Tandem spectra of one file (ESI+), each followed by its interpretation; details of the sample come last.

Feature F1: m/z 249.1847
{"msms": [[114.0911,0.10],[118.0776,0.28,"C9H10+•"],[133.0646,0.03],[133.1010,0.03],[144.9946,0.05],[150.0678,0.03],[160.1239,0.08],[161.0958,1.00,"C11H13O+"],[162.0995,0.07],[176.1194,0.06],[203.0359,0.05],[208.9119,0.05],[208.9440,0.03],[221.0474,0.04],[226.9234,0.05]]}
Composition C16H25O2+; not identified further. Class: Organooxygen compounds. Possibly formed in the source. (p = 0.98). Elutes at 0.1 min.

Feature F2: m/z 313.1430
{"msms": [[84.9596,0.03],[91.0541,1.00,"C7H7+"],[92.0574,0.04],[149.0231,0.47,"C8H5O3+"],[174.8997,0.08],[202.8948,0.09],[230.8894,0.13],[248.9011,0.04]]}
[M+H]+ of C19H20O4: Benzyl butyl phthalate, CCCCOC(=O)c1ccccc1C(=O)OCc1ccccc1, or an isomer much like it. (p = 0.97). Elutes at 0.1 min.
Possible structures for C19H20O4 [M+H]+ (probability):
- 47% Benzyl butyl phthalate, CCCCOC(=O)c1ccccc1C(=O)OCc1ccccc1
- 53% none of these

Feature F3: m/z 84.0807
{"msms": [[55.0544,0.09,"C4H7+"],[56.0496,0.22,"C3H6N+"],[84.0808,1.00,"C5H10N+ precursor"]]}
Composition C5H10N+; not identified further. (p = 1.00). Elutes at 0.3 min.

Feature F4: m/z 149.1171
{"msms": [[59.0493,0.52,"C3H7O+"],[72.9370,0.10],[73.0647,1.00,"C4H9O+"],[74.0680,0.04],[82.0177,0.03],[89.9398,0.13],[90.9031,0.09],[96.0330,0.07],[104.0086,0.07],[105.0326,0.04],[112.9555,0.04],[113.9636,0.21],[121.0283,0.14],[122.0191,0.07],[130.9663,0.22],[131.9297,0.18],[132.0034,0.25],[145.0166,0.03]]}
Ion C7H17O3+, likely [M+H]+ of C7H16O3; structure open. (p = 0.96). Elutes at 0.3 min.

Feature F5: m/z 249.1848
{"msms": [[114.0911,0.06],[114.9841,0.03],[118.0776,0.24,"C9H10+•"],[130.9790,0.03],[133.0647,0.03],[133.1010,0.03],[144.9946,0.13],[160.1249,0.06],[161.0959,1.00,"C11H13O+"],[162.0993,0.08],[176.1189,0.05],[203.0364,0.10],[206.9171,0.03],[208.9120,0.06],[221.0469,0.08],[226.9227,0.05]]}
Composition C16H25O2+; not identified further. Possibly formed in the source. (p = 0.98). Elutes at 0.4 min.

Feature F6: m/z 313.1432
{"msms": [[84.9595,0.02],[91.0541,1.00,"C7H7+"],[92.0575,0.03],[149.0231,0.47,"C8H5O3+"],[150.0270,0.02],[174.9000,0.08],[202.8948,0.10],[220.9062,0.03],[230.8893,0.14],[248.9002,0.04]]}
[M+H]+ of C19H20O4: Benzyl butyl phthalate, CCCCOC(=O)c1ccccc1C(=O)OCc1ccccc1, or an isomer much like it. (p = 0.98). Elutes at 0.4 min.
Possible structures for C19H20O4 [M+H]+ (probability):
- 47% Benzyl butyl phthalate, CCCCOC(=O)c1ccccc1C(=O)OCc1ccccc1
- 53% none of these

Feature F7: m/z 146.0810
{"msms": [[70.9578,0.04],[82.0650,0.16,"C5H8N+"],[96.9608,0.12],[100.0756,0.96,"C5H10NO+"],[101.0788,0.04],[103.9556,0.14],[104.0085,0.08],[105.9537,0.23],[113.9638,0.07],[114.9715,0.04],[121.9660,0.04],[122.0192,0.07],[123.9642,0.08],[124.0148,0.09],[128.0704,0.06,"C6H10NO2+"],[128.9506,0.22],[128.9711,0.03],[146.0810,1.00,"C6H12NO3+ precursor"]]}
Ion C6H12NO3+, likely [M+H]+ of C6H11NO3; structure open. Class: Carboxylic acids and derivatives. (p = 0.94). Elutes at 0.6 min.

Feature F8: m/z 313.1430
{"msms": [[91.0541,1.00,"C7H7+"],[92.0575,0.02],[149.0231,0.45,"C8H5O3+"],[174.8998,0.04],[202.8948,0.08],[230.8896,0.11],[248.9009,0.02]]}
[M+H]+ of C19H20O4: Benzyl butyl phthalate, CCCCOC(=O)c1ccccc1C(=O)OCc1ccccc1, or an isomer much like it. (p = 0.97). Elutes at 0.8 min.
Possible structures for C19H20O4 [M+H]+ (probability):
- 47% Benzyl butyl phthalate, CCCCOC(=O)c1ccccc1C(=O)OCc1ccccc1
- 53% none of these

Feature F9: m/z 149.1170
{"msms": [[59.0493,0.57,"C3H7O+"],[72.9369,0.07],[73.0646,1.00,"C4H9O+"],[74.0679,0.04],[87.0438,0.03],[89.9397,0.11],[90.9032,0.03],[96.0330,0.03],[104.0085,0.07],[105.0328,0.05],[112.9557,0.04],[113.9400,0.04],[113.9634,0.17],[121.0282,0.15],[122.0188,0.06],[130.9662,0.20],[131.9296,0.08],[132.0032,0.22]]}
Ion C7H17O3+, likely [M+H]+ of C7H16O3; structure open. (p = 0.98). Elutes at 0.8 min.

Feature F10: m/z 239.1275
{"msms": [[59.0493,0.28,"C3H7O+"],[91.0537,0.07,"C7H7+"],[94.9245,0.03],[95.0852,0.03],[103.0753,0.07,"C5H11O2+"],[105.0334,1.00,"C7H5O+"],[109.1005,0.04],[113.9642,0.06],[119.0852,0.05,"C9H11+"],[149.0598,0.05,"C9H9O2+"],[155.9742,0.04],[162.9699,0.14],[163.0753,0.76,"C10H11O2+"],[170.9138,0.06],[175.0055,0.04],[193.0169,0.05],[193.9304,0.05],[198.0212,0.19]]}
Ion C13H19O4+, likely [M+H]+ of C13H18O4; structure open. (p = 0.95). Elutes at 0.8 min.
Possible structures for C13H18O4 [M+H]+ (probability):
- 14% 2-[2-(2-methoxyethoxy)ethoxy]-1-phenylethanone, COCCOCCOCC(=O)c1ccccc1
- 9% 1-(2-hydroxypropoxy)propan-2-yl benzoate, CC(O)COCC(C)OC(=O)c1ccccc1
- 77% none of these

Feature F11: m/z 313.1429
{"msms": [[84.9595,0.05],[91.0541,1.00,"C7H7+"],[92.0573,0.02],[149.0231,0.41,"C8H5O3+"],[174.8998,0.11],[200.9729,0.02],[202.8948,0.14],[220.9034,0.03],[230.8894,0.18],[245.0346,0.02],[248.9005,0.05],[271.0513,0.05],[272.0518,0.04],[289.0618,0.05]]}
[M+H]+ of C19H20O4: Benzyl butyl phthalate, CCCCOC(=O)c1ccccc1C(=O)OCc1ccccc1, or an isomer much like it. (p = 0.96). Elutes at 1.1 min.
Possible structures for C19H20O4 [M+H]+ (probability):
- 46% Benzyl butyl phthalate, CCCCOC(=O)c1ccccc1C(=O)OCc1ccccc1
- 54% none of these

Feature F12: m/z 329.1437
{"msms": [[59.0493,0.49,"C3H7O+"],[61.0286,0.05,"C2H5O2+"],[69.0335,1.00,"C4H5O+"],[71.0127,0.06,"C3H3O2+"],[71.0491,0.42,"C4H7O+"],[73.0283,0.24,"C3H5O2+"],[75.0260,0.15],[75.0441,0.06,"C3H7O2+"],[87.0440,0.50,"C4H7O2+"],[89.0232,0.22,"C3H5O3+"],[97.0283,0.82,"C5H5O2+"],[98.9840,0.09],[101.0596,0.81,"C5H9O2+"],[103.0388,0.18,"C4H7O3+"],[115.0388,0.18,"C5H7O3+"],[129.0544,0.49,"C6H9O3+"],[147.0650,0.11,"C6H11O4+"],[165.0755,0.39,"C6H13O5+"]]}
Composition C12H25O10+; not identified further. (p = 1.00). Elutes at 1.3 min.

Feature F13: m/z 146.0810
{"msms": [[57.0335,0.04,"C3H5O+"],[59.0494,0.16,"C3H7O+"],[61.0286,0.07,"C2H5O2+"],[69.0335,0.44,"C4H5O+"],[71.0491,0.16,"C4H7O+"],[73.0283,0.34,"C3H5O2+"],[75.0440,0.06,"C3H7O2+"],[82.0650,0.14,"C5H8N+"],[83.0488,0.05,"C5H7O+"],[85.0282,0.05,"C4H5O2+"],[87.0440,0.24,"C4H7O2+"],[89.0232,0.34,"C3H5O3+"],[97.0284,0.08,"C5H5O2+"],[100.0755,1.00,"C5H10NO+"],[101.0596,0.09,"C5H9O2+"],[103.0384,0.06,"C4H7O3+"],[128.0705,0.06,"C6H10NO2+"],[146.0810,0.98,"C6H12NO3+ precursor"]]}
Ion C6H12NO3+, likely [M+H]+ of C6H11NO3; structure open. (p = 0.96). Elutes at 1.4 min.
Possible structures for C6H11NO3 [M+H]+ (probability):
- 33% CN1CC(O)CC1C(=O)O
- 8% O=C(O)C1CCC(O)CN1
- 3% O=C(O)C1CC(O)CCN1
- 56% none of these

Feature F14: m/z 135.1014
{"msms": [[73.0647,1.00,"C4H9O+"],[74.0679,0.04],[89.0596,0.23,"C4H9O2+"],[92.0525,0.03],[117.0907,0.03],[118.0316,0.04]]}
Composition C6H15O3+; not identified further. (p = 1.00). Elutes at 1.4 min.

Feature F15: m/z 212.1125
{"msms": [[69.0334,0.06],[71.0489,0.02],[81.0334,1.00,"C5H5O+"],[82.0365,0.03],[85.0281,0.03],[97.0281,0.03],[99.0437,0.03],[109.0282,0.54,"C6H5O2+"],[110.0315,0.03],[113.0595,0.08],[127.0390,0.05,"C6H7O3+"],[141.0545,0.13,"C7H9O3+"],[149.0592,0.03],[159.0651,0.09,"C7H11O4+"],[177.0756,0.04,"C7H13O5+"],[195.0859,0.07,"C7H15O6+"]]}
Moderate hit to Quebrachitol, COC1C(O)C(O)C(O)C(O)C1O; C7H14O6 as [M+NH4]+. The formula is firmer than the structure. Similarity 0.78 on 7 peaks. Elutes at 1.4 min.

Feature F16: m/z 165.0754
{"msms": [[57.0336,0.03,"C3H5O+"],[59.0493,0.28,"C3H7O+"],[61.0285,0.07,"C2H5O2+"],[68.0257,0.07],[69.0334,1.00,"C4H5O+"],[71.0126,0.07],[71.0491,0.37,"C4H7O+"],[73.0283,0.37,"C3H5O2+"],[75.0439,0.05,"C3H7O2+"],[83.0489,0.07,"C5H7O+"],[87.0439,0.47,"C4H7O2+"],[89.0231,0.20],[97.0283,0.46,"C5H5O2+"],[101.0595,0.51,"C5H9O2+"],[103.0387,0.16,"C4H7O3+"],[111.0438,0.03,"C6H7O2+"],[115.0389,0.05,"C5H7O3+"],[129.0544,0.10,"C6H9O3+"]]}
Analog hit: 1,6-anhydro-b-glucose | OC1C2COC(O2)C(O)C1O | [M+H]+ | delta +2.0157 | +H2. Likely C6H12O5, observed as [M+H]+. The link is tentative. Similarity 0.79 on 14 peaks. Elutes at 1.4 min.

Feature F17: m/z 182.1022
{"msms": [[57.0336,0.07,"C3H5O+"],[59.0493,0.52,"C3H7O+"],[69.0335,1.00,"C4H5O+"],[71.0126,0.06,"C3H3O2+"],[71.0491,0.39,"C4H7O+"],[73.0283,0.22,"C3H5O2+"],[75.0440,0.11,"C3H7O2+"],[87.0440,0.48,"C4H7O2+"],[89.0231,0.26,"C3H5O3+"],[97.0283,0.88,"C5H5O2+"],[97.9686,0.09],[101.0596,0.79,"C5H9O2+"],[103.0387,0.18,"C4H7O3+"],[113.9636,0.10],[115.0388,0.20,"C5H7O3+"],[129.0544,0.53,"C6H9O3+"],[147.0649,0.18,"C6H11O4+"],[165.0756,0.62,"C6H13O5+"]]}
Composition C6H16NO5+; not identified further. (p = 1.00). Elutes at 1.5 min.

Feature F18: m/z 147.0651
{"msms": [[57.0336,0.05,"C3H5O+"],[59.0494,0.37,"C3H7O+"],[60.0208,0.11],[61.0286,0.24,"C2H5O2+"],[69.0335,1.00,"C4H5O+"],[71.0127,0.05,"C3H3O2+"],[71.0492,0.27,"C4H7O+"],[73.0284,0.81,"C3H5O2+"],[75.0439,0.17,"C3H7O2+"],[82.0650,0.18],[83.0489,0.11,"C5H7O+"],[85.0284,0.06,"C4H5O2+"],[87.0439,0.49,"C4H7O2+"],[89.0232,0.76,"C3H5O3+"],[97.0284,0.20,"C5H5O2+"],[100.0756,0.62],[101.0598,0.19,"C5H9O2+"],[103.0387,0.17,"C4H7O3+"]]}
Composition C6H11O4+; not identified further. (p = 0.98) May be an in-source fragment of F17. Elutes at 1.5 min.

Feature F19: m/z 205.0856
{"msms": [[57.0700,0.09,"C4H9+"],[59.0492,0.14,"C3H7O+"],[61.0284,0.14,"C2H5O2+"],[69.0335,0.95,"C4H5O+"],[71.0490,0.12,"C4H7O+"],[73.0283,0.26,"C3H5O2+"],[87.0440,0.25,"C4H7O2+"],[97.0282,0.46,"C5H5O2+"],[101.0596,0.16,"C5H9O2+"],[111.0439,0.38,"C6H7O2+"],[139.0332,0.17],[148.0385,0.14],[149.0232,1.00,"C8H5O3+"],[163.9399,0.10],[168.0355,0.10],[184.0498,0.12],[187.0580,0.12],[203.0226,0.16]]}
Composition C12H13O3+; not identified further. (p = 1.00). Elutes at 1.5 min.
Possible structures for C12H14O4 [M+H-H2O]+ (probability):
- 22% Monobutyl phthalate, CCCCOC(=O)c1ccccc1C(=O)O
- 13% Diethyl phthalate, CCOC(=O)c1ccccc1C(=O)OCC
- 65% none of these

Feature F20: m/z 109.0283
{"msms": [[53.0388,0.15,"C4H5+"],[67.0542,0.17],[72.9369,0.10],[77.9985,0.05],[79.0542,0.02],[81.0334,1.00,"C5H5O+"],[81.0698,0.08],[82.0368,0.08],[82.0649,0.02],[87.0041,0.05],[90.9475,0.03],[93.0572,0.03],[109.0285,0.06,"C6H5O2+ precursor"]]}
Composition C6H5O2+; not identified further. Possibly formed in the source. (p = 1.00). Elutes at 1.5 min.

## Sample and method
The study covers: Aspergillaceae sp., Meruliaceae sp.
Mass spectrometer: Q Exactive Plus
Preparation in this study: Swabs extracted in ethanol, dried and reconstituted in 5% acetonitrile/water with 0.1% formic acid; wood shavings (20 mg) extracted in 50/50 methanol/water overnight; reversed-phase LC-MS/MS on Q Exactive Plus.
Material: unwetted wood shavings
Extract: 50/50 methanol/water
Study: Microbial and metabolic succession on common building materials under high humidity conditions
Keywords: metabolomics, built environment, wood
MassIVE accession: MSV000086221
